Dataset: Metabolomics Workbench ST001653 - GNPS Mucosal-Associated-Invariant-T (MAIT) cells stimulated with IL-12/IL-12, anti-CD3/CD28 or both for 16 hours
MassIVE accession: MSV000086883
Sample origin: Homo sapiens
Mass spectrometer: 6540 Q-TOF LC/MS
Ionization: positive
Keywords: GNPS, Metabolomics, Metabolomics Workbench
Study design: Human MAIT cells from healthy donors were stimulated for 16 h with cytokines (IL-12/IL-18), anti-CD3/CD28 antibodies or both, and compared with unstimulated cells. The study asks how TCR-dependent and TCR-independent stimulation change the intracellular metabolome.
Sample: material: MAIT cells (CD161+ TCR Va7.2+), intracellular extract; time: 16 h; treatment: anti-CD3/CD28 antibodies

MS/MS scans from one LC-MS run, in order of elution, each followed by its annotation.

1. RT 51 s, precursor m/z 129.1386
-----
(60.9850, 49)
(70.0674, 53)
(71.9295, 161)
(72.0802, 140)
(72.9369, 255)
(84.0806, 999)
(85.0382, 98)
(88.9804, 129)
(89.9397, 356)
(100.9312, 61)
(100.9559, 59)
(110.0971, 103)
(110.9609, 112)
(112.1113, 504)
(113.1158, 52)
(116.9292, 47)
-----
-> C7H17N2+; most likely C7H16N2 as [M+H]+. No structure assigned. Likely class: Organonitrogen compounds. (p = 0.95).
Chance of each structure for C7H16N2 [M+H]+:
- 3-pyrrolidin-1-ylpropan-1-amine, NCCCN1CCCC1, p=0.51
- none of these, p=0.49

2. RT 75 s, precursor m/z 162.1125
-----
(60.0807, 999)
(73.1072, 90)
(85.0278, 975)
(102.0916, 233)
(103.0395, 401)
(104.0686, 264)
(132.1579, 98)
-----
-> Ion formula C7H16NO3+; adduct and structure open. Likely class: Organonitrogen compounds. (p = 1.00)

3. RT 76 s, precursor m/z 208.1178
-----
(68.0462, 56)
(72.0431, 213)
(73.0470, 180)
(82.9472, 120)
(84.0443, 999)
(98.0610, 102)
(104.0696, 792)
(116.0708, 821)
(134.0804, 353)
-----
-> C8H18NO5+; most likely C8H17NO5 as [M+H]+. No structure assigned. (p = 0.94).
Chance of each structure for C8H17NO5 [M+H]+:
- COC(=O)CCNC(CO)(CO)CO, p=0.36
- none of these, p=0.64

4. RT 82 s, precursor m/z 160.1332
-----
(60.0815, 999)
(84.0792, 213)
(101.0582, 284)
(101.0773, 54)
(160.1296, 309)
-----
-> Ion formula C8H18NO2+; adduct and structure open. (p = 1.00)

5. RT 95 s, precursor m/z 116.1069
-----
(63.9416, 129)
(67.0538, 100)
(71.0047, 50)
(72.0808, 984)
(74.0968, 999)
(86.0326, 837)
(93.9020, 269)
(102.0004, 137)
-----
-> Ion formula C6H14NO+; adduct and structure open. (p = 1.00)
